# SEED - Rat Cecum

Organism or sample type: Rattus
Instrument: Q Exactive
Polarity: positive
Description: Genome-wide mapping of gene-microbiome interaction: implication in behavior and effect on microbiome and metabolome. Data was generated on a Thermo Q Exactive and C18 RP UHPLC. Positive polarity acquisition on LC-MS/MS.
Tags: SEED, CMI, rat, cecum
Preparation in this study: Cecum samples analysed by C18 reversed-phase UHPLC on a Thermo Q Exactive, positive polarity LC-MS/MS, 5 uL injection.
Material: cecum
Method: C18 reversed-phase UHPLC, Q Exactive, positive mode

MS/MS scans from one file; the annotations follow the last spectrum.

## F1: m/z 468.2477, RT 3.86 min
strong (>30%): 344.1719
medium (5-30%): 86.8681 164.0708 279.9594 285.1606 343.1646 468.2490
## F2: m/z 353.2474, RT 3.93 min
strong (>30%): 353.2478 [C24H33O2+ (precursor)]
medium (5-30%): 95.0853 [C7H11+] 157.1017 [C12H13+] 159.1168 [C12H15+] 185.1317 [C14H17+] 211.1484 [C16H19+] 317.2267 [C24H29+] 335.2360 [C24H31O+]
weak (<5%): 81.0699 [C6H9+] 133.1013 [C10H13+] 145.1008 [C11H13+] 147.1169 [C11H15+] 209.1323 [C16H17+] 293.2233
## F3: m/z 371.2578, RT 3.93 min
strong (>30%): 353.2467 [C24H33O2+] 371.2594 [C24H35O3+ (precursor)]
medium (5-30%): 81.0700 [C6H9+] 95.0854 [C7H11+] 107.0850 [C8H11+] 121.1008 [C9H13+] 135.1170 [C10H15+] 143.0854 [C11H11+] 145.1012 [C11H13+] 157.1013 [C12H13+] 159.1171 [C12H15+] 199.1476 [C15H19+] 335.2354 [C24H31O+] 354.2515
## F4: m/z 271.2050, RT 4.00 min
strong (>30%): 147.1168 [C11H15+] 253.1949 [C19H25+] 271.2045 [C19H27O+ (precursor)]
medium (5-30%): 56.0451 59.0654 75.0427 81.0701 [C6H9+] 107.0848 [C8H11+] 133.1008 [C10H13+] 184.8727 208.7532 243.2147
## F5: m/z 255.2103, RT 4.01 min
strong (>30%): 255.2103 [C19H27+ (precursor)]
medium (5-30%): 81.0699 [C6H9+] 133.1008 [C10H13+] 145.1009 [C11H13+] 147.1165 [C11H15+] 159.1169 [C12H15+] 161.1325 [C12H17+] 173.1325 [C13H17+] 199.1477 [C15H19+]
weak (<5%): 105.0698 [C8H9+] 107.0853 [C8H11+] 121.1011 [C9H13+] 185.1322 [C14H17+] 232.9279
## F6: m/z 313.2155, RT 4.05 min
strong (>30%): 313.2152 [C21H29O2+ (precursor)]
medium (5-30%): 85.0648 [C5H9O+] 95.0855 [C7H11+] 107.0855 [C8H11+] 119.0854 [C9H11+] 145.1011 [C11H13+] 159.1163 [C12H15+] 171.1167 [C13H15+] 173.1326 [C13H17+] 197.1317 [C15H17+] 211.1482 [C16H19+] 253.1951 [C19H25+] 271.2033 295.2048 [C21H27O+]
## F7: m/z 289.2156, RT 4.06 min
strong (>30%): 97.0647 [C6H9O+] 289.2156 [C19H29O2+ (precursor)]
medium (5-30%): 71.0494 [C4H7O+] 85.0648 [C5H9O+] 90.9765 121.1009 [C9H13+] 187.1479 [C14H19+] 253.1956 [C19H25+] 271.2054 [C19H27O+]
weak (<5%): 87.0442 [C4H7O2+] 107.0854 [C8H11+] 145.1010 [C11H13+] 147.1167 [C11H15+] 161.1320 [C12H17+]
## F8: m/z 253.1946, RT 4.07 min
strong (>30%): 253.1946 [C19H25+ (precursor)]
medium (5-30%): 141.0695 [C11H9+] 155.0853 [C12H11+] 169.1012 [C13H13+] 183.1167 [C14H15+] 197.1325 [C15H17+] 211.1480 [C16H19+] 225.1634 [C17H21+]
weak (<5%): 133.1014 [C10H13+] 143.0852 [C11H11+] 145.1009 [C11H13+] 157.1012 [C12H13+] 171.1161 [C13H15+] 185.1334
## F9: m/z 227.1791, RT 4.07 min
strong (>30%): 171.1168 [C13H15+] 227.1792 [C17H23+ (precursor)]
medium (5-30%): 131.0857 [C10H11+] 143.0854 [C11H11+] 157.0611 157.1013 [C12H13+] 185.1330 [C14H17+] 199.1466
weak (<5%): 66.0476 70.9137
## F10: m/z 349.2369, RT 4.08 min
strong (>30%): 85.0648 [C5H9O+] 147.1165 [C11H15+] 271.2051 [C19H27O+] 289.2155 [C19H29O2+] 295.2047 [C21H27O+] 313.2152 [C21H29O2+] 331.2261 [C21H31O3+] 349.2364 [C21H33O4+ (precursor)]
medium (5-30%): 95.0853 [C7H11+] 107.0853 [C8H11+] 121.1010 [C9H13+] 133.1009 [C10H13+] 159.1167 [C12H15+] 253.1947 [C19H25+]
## F11: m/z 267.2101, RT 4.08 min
strong (>30%): 211.1479 [C16H19+] 267.2103 [C20H27+ (precursor)]
medium (5-30%): 141.0703 [C11H9+] 155.0864 [C12H11+] 171.1166 [C13H15+] 183.1169 [C14H15+] 197.1320 [C15H17+] 213.1642 [C16H21+] 225.1645 [C17H21+]
weak (<5%): 55.9257 62.0230 169.1012 [C13H13+] 173.1321 [C13H17+] 239.1793 [C18H23+]
## F12: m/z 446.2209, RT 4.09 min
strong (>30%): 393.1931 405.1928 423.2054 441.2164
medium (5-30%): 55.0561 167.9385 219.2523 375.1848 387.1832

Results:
F1 (468.2477): Not annotated.
F2 (353.2474): Ion formula C24H33O2+; adduct and structure open. Possibly an in-source product of F3.
F3 (371.2578): Ion formula C24H35O3+; adduct and structure open.
F4 (271.2050): Ion formula C19H27O+; adduct and structure open.
Possible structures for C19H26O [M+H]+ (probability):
- 0.16 CC12CCC3C(CCC4CC=CCC43C)C1C=CC2=O
- 0.14 Androsta-3,5-dien-17-one, CC12CCC3C(CC=C4C=CCCC43C)C1CCC2=O
- 0.11 CC12C=CCC=C1CCC1C2CCC2(C)C(=O)CCC12
- 0.06 CC12CCC3C(CCC4=CC=CCC43C)C1CCC2=O
- 0.53 not listed
F5 (255.2103): Ion formula C19H27+; adduct and structure open.
Possible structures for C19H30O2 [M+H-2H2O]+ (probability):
- 0.10 CC12C=CCC1C1C(O)CC3CC(O)CCC3(C)C1CC2
- 0.90 not listed
F6 (313.2155): Ion formula C21H29O2+; adduct and structure open.
F7 (289.2156): Ion formula C19H29O2+; adduct and structure open. May be an in-source fragment of F10.
F8 (253.1946): Ion formula C19H25+; adduct and structure open.
F9 (227.1791): Ion formula C17H23+; adduct and structure open.
Possible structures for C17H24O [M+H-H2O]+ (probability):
- 0.24 1,1,4a,6-tetramethyl-3,4,9,9a-tetrahydro-2H-fluoren-9-ol, Cc1ccc2c(c1)C1(C)CCCC(C)(C)C1C2O
- 0.04 1,4a,7-trimethyl-2,3,4,9,10,10a-hexahydrophenanthren-1-ol, Cc1ccc2c(c1)CCC1C(C)(O)CCCC21C
- 0.04 1,4a,6-trimethyl-2,3,4,9,10,10a-hexahydrophenanthren-1-ol, Cc1ccc2c(c1)C1(C)CCCC(C)(O)C1CC2
- 0.03 Cc1ccc2c(c1)CCC(C)(O)CCC1(C)CC21
- 0.03 1,1,4a,9-tetramethyl-2,3,4,9a-tetrahydrofluoren-9-ol, CC1(C)CCCC2(C)c3ccccc3C(C)(O)C12
- 0.62 not listed
F10 (349.2369): Likely formula C21H32O4 ([M+H]+, ion C21H33O4+). Class: Steroids and steroid derivatives.
Possible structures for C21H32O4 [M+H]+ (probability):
- 0.35 CC(=O)C1(O)CCC2C3CCC4CC(O)CCC4(C)C3C(=O)CC21C
- 0.09 CC(=O)C1CCC2C3CCC4CC(O)C(O)CC4(C)C3C(=O)CC12C
- 0.08 Alfadolone, CC12CC(=O)C3C(CCC4CC(O)CCC43C)C1CCC2C(=O)CO
- 0.04 CC(=O)C1CCC2C3CCC4CC(=O)C(O)(O)CC4(C)C3CCC12C
- 0.03 CC(=O)C1CCC2C3CCC4CC5(O)CCC4(C)C3(O5)C(O)CC12C
- 0.41 not listed
F11 (267.2101): Ion formula C20H27+; adduct and structure open.
F12 (446.2209): No annotation.
